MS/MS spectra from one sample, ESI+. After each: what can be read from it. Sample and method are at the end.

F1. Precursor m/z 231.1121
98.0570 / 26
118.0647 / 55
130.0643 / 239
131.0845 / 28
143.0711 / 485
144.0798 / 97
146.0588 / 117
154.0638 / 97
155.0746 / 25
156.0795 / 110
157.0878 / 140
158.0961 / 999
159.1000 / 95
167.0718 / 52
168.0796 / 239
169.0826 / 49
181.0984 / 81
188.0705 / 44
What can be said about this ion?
[M+H]+, C13H14N2O2, CC1NC(C(=O)O)Cc2c1[nH]c1ccccc21, Tetrahydroharman-3-carboxylic acid [level 2]. (Harmala alkaloids). Retention time: 145 s.
Assigned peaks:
118.0647: C8H8N+
130.0643: C9H8N+ indolylmethyl (quinolinium)
143.0711: C10H9N+•
144.0798: C10H10N+ (loss of C3H5NO2)
146.0588: C9H8NO+ (loss of C4H7NO)
154.0638: C11H8N+ (loss of C2H7NO2)
156.0795: C11H10N+ (loss of C2H5NO2)
157.0878: C11H11N+•
158.0961: C11H12N+ (loss of C2H3NO2)
168.0796: C12H10N+ (loss of CH5NO2)
188.0705: C11H10NO2+ (loss of C2H5N)

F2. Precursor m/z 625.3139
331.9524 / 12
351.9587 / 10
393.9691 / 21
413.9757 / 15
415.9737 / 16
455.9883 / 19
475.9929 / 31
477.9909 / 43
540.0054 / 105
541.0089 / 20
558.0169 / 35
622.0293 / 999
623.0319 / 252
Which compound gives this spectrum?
Unassigned. Retention time: 234 s.

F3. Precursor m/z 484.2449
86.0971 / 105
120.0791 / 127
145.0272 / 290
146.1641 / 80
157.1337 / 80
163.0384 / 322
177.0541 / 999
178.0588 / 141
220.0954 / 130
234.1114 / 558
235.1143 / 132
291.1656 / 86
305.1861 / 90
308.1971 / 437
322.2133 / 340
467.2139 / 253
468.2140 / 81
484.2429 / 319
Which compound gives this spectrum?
Composition C26H34N3O6+; not identified further. Estimated probability 1.00. Retention time: 226 s.
Assigned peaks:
120.0791: C8H10N+
145.0272: C9H5O2+
146.1641: C7H20N3+
163.0384: C9H7O3+
177.0541: C10H9O3+
220.0954: C12H14NO3+
234.1114: C13H16NO3+
308.1971: C21H26NO+
322.2133: C22H28NO+
467.2139: C26H31N2O6+ (loss of NH3)
484.2429: C26H34N3O6+ precursor

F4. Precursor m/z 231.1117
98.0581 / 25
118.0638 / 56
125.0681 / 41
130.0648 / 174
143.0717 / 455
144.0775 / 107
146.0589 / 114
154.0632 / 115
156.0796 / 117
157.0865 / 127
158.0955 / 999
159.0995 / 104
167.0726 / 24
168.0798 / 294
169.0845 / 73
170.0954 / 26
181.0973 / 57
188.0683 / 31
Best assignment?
Putatively Tetrahydroharman-3-carboxylic acid (C13H14N2O2, [M+H]+): c1cccc2[nH]c3c(c12)CC(C(=O)O)NC3C. Belongs to Alkaloids and derivatives > Harmala alkaloids. Retention time: 155 s.
Assigned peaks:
118.0638: C8H8N+
130.0648: C9H8N+ indolylmethyl (quinolinium)
143.0717: C10H9N+•
146.0589: C9H8NO+ (loss of C4H7NO)
154.0632: C11H8N+ (loss of C2H7NO2)
156.0796: C11H10N+ (loss of C2H5NO2)
157.0865: C11H11N+•
158.0955: C11H12N+ (loss of C2H3NO2)
168.0798: C12H10N+ (loss of CH5NO2)
170.0954: C12H12N+ (loss of CH3NO2)
188.0683: C11H10NO2+ (loss of C2H5N)

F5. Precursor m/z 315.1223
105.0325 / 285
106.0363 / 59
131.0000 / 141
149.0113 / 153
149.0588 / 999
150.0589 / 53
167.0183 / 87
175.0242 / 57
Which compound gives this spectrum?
[M+H]+ of C18H18O5: Diethylene glycol dibenzoate, O=C(OCCOCCOC(=O)c1ccccc1)c1ccccc1, or an isomer much like it. Estimated probability 0.94. Retention time: 160 s.
Structure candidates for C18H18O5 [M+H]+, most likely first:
41% Diethylene glycol dibenzoate, O=C(OCCOCCOC(=O)c1ccccc1)c1ccccc1
59% something else
Assigned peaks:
105.0325: C7H5O+
149.0588: C9H9O2+

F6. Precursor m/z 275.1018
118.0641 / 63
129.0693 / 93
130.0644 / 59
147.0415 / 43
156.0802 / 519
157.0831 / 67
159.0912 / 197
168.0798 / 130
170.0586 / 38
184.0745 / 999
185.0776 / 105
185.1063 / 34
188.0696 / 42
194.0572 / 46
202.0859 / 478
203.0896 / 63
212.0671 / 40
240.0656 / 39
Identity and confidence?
Best formula C14H14N2O4 as [M+H]+; not identified further. Retention time: 181 s.
Assigned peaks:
118.0641: C8H8N+
129.0693: C10H9+
130.0644: C9H8N+
156.0802: C11H10N+
159.0912: C10H11N2+
168.0798: C12H10N+
184.0745: C12H10NO+ (loss of C2H5NO3)
188.0696: C11H10NO2+ (loss of C3H5NO2)
202.0859: C12H12NO2+ (loss of C2H3NO2)

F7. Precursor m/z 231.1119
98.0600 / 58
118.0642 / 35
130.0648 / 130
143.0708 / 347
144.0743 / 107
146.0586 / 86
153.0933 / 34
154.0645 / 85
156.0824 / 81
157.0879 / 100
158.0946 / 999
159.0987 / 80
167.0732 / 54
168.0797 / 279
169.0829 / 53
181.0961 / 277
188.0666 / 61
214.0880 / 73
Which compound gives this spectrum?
Tetrahydroharman-3-carboxylic acid, C13H14N2O2, [M+H]+, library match (level 2). SMILES CC1NC(C(=O)O)Cc2c1[nH]c1ccccc21. (Alkaloids and derivatives > Harmala alkaloids). Retention time: 144 s.
Assigned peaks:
118.0642: C8H8N+
130.0648: C9H8N+ indolylmethyl (quinolinium)
146.0586: C9H8NO+ (loss of C4H7NO)
154.0645: C11H8N+ (loss of C2H7NO2)
157.0879: C11H11N+•
158.0946: C11H12N+ (loss of C2H3NO2)
168.0797: C12H10N+ (loss of CH5NO2)

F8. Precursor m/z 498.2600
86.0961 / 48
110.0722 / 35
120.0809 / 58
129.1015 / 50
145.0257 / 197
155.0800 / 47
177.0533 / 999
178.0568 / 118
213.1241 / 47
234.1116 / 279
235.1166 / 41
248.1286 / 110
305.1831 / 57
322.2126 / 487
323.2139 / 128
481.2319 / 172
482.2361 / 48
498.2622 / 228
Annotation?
Composition C27H36N3O6+; not identified further. Likely class: Phenols. Estimated probability 1.00. Retention time: 236 s.
Assigned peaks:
86.0961: C5H12N+
120.0809: C8H10N+
129.1015: C6H13N2O+
155.0800: C7H11N2O2+
177.0533: C10H9O3+
234.1116: C13H16NO3+
248.1286: C17H16N2+•
305.1831: C17H25N2O3+
322.2126: C22H28NO+
481.2319: C27H33N2O6+ (loss of NH3)
498.2622: C27H36N3O6+ precursor

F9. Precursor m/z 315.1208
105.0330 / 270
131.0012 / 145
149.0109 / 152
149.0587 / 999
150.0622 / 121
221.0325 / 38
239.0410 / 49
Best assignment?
[M+H]+ of C18H18O5: Diethylene glycol dibenzoate, O=C(OCCOCCOC(=O)c1ccccc1)c1ccccc1, or an isomer much like it. Estimated probability 0.94. Retention time: 162 s.
Structure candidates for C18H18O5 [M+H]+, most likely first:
41% Diethylene glycol dibenzoate, O=C(OCCOCCOC(=O)c1ccccc1)c1ccccc1
59% something else
Assigned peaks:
105.0330: C7H5O+
149.0587: C9H9O2+

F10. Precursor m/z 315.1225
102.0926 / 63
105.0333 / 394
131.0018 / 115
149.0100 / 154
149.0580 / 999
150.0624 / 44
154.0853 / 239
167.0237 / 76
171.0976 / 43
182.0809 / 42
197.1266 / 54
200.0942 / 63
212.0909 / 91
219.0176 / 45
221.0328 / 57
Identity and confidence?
[M+H]+ of C18H18O5: Diethylene glycol dibenzoate, O=C(OCCOCCOC(=O)c1ccccc1)c1ccccc1, or an isomer much like it. Estimated probability 0.91. Retention time: 121 s.
Structure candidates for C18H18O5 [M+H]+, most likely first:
40% Diethylene glycol dibenzoate, O=C(OCCOCCOC(=O)c1ccccc1)c1ccccc1
60% something else
Assigned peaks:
105.0333: C7H5O+
149.0580: C9H9O2+

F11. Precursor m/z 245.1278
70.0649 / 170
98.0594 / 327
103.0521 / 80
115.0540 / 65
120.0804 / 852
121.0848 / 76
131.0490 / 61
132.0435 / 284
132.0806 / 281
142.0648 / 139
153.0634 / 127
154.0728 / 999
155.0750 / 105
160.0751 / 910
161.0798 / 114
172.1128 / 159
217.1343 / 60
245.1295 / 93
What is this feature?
Composition C14H17N2O2+; not identified further. Estimated probability 1.00. Retention time: 222 s.
Assigned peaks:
70.0649: C4H8N+
98.0594: C5H8NO+
115.0540: C9H7+
120.0804: C8H10N+
131.0490: C9H7O+
132.0435: C8H6NO+
132.0806: C9H10N+
142.0648: C10H8N+
154.0728: C7H10N2O2+•
160.0751: C10H10NO+ (loss of C4H7NO)
245.1295: C14H17N2O2+ precursor

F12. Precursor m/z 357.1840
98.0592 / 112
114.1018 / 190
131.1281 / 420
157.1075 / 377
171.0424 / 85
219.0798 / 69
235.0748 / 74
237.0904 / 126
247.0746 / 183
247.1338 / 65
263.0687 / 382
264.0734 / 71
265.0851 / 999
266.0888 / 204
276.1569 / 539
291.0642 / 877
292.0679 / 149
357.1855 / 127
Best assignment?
No annotation. Retention time: 191 s.

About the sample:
Source given for the study: food metagenome
Mass spectrometer: maXis
This injection: material: beverage; extract: ethanol-water; method: C18 reverse phase, positive ESI, maXis Impact HD
Title: GFOP - Food - Plate1-26;28
